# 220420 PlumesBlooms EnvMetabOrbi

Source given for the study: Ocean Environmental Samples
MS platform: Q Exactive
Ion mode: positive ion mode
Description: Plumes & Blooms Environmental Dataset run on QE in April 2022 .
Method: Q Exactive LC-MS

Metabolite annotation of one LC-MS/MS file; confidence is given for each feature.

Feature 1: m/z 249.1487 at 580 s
85.065[14] <C5H9O+ loss of C10H12O2> | 119.086[5] <C9H11+ loss of C6H10O3> | 121.101[8] <C9H13+ loss of C6H8O3> | 135.117[5] <C10H15+ loss of C5H6O3> | 171.117[7] <C13H15+ loss of C2H6O3> | 179.070[15] <C10H11O3+ loss of C5H10> | 189.127[24] <C13H17O+ loss of C2H4O2> | 203.143[11] <C14H19O+ loss of CH2O2> | 231.138[52] <C15H19O2+ loss of H2O> | 249.149[100] <C15H21O3+ (precursor)>
-> Composition C15H21O3+; not identified further.

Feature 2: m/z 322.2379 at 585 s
85.065[2] | 95.049[4] <C6H7O+> | 147.021[2] | 185.132[1] | 199.169[15] <C12H23O2+ loss of C7H9NO> | 221.154[100] <C14H21O2+ loss of C5H11NO> | 238.180[13] <C14H24NO2+ loss of C5H8O> | 305.211[3] | 322.238[2] <C19H32NO3+ (precursor)>
-> Ion formula probably C19H32NO3+.

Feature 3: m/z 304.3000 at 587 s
91.054[36] <C7H7+> | 187.112[1] | 192.175[1] | 212.237[23] <C14H30N+ loss of C7H8> | 269.153[1] | 287.166[1] | 304.300[100] <C21H38N+ (precursor)>
-> Benzododecinium, CCCCCCCCCCCC[N+](C)(C)Cc1ccccc1 or a close isomer (C21H38N, [M]+). Class: Benzene and substituted derivatives.
Ranked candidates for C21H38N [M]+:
Benzododecinium, CCCCCCCCCCCC[N+](C)(C)Cc1ccccc1: 97%
something else: 3%

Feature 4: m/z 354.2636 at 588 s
107.086[8] <C8H11+> | 109.101[18] <C8H13+> | 233.154[12] | 261.185[100] <C17H25O2+ loss of C3H11NO2> | 277.216[12] <C18H29O2+ loss of C2H7NO2> | 291.231[7] | 301.216[17] <C20H29O2+ loss of 2 H2O + NH3> | 319.227[83] <C20H31O3+ loss of H2O + NH3> | 336.198[7] | 337.238[33] <C20H33O4+ loss of NH3>
-> Likely formula C20H32O4 ([M+NH4]+, ion C20H36NO4+).

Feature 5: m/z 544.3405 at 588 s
81.070[2] | 86.097[14] <C5H12N+> | 95.086[2] | 104.107[37] <C5H14NO+> | 107.086[2] | 121.101[2] | 125.000[7] <C2H6O4P+> | 184.073[100] <C5H15NO4P+> | 464.335[2] | 526.331[4]
-> lysophosphatidylcholine; LPC 20:4; C28H50NO7P; [M+H]+.

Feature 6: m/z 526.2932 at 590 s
79.054[26] <C6H7+> | 81.070[21] <C6H9+> | 91.054[33] <C7H7+> | 93.070[31] <C7H9+> | 95.086[19] <C7H11+> | 105.070[23] <C8H9+> | 107.086[17] <C8H11+> | 119.086[22] <C9H11+> | 131.086[22] <C10H11+> | 385.274[100] <C25H37O3+ loss of C2H8NO4P>
-> Composition C27H45NO7P+; not identified further. Class: Glycerophospholipids.

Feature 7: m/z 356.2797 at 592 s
81.070[8] <C6H9+> | 95.086[8] <C7H11+> | 99.080[6] <C6H11O+> | 109.101[8] <C8H13+> | 140.107[31] <C8H14NO+> | 158.118[100] <C8H16NO2+ loss of C12H22O2> | 176.128[47] <C8H18NO3+ loss of C12H20O> | 321.240[11] | 338.269[21] <C20H36NO3+ loss of H2O> | 356.280[38] <C20H38NO4+ (precursor)>
-> Composition C20H38NO4+; not identified further.

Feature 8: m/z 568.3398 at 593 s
86.097[21] <C5H12N+> | 95.086[2] | 104.107[85] <C5H14NO+> | 109.029[3] | 125.000[9] <C2H6O4P+> | 127.039[2] | 184.073[100] <C5H15NO4P+> | 243.086[3] | 550.330[7] <C30H49NO6P+ loss of H2O> | 568.340[14] <C30H51NO7P+ (precursor)>
-> LPC 22:6, C30H50NO7P, [M+H]+; lysophosphatidylcholine by its class-specific fragments.
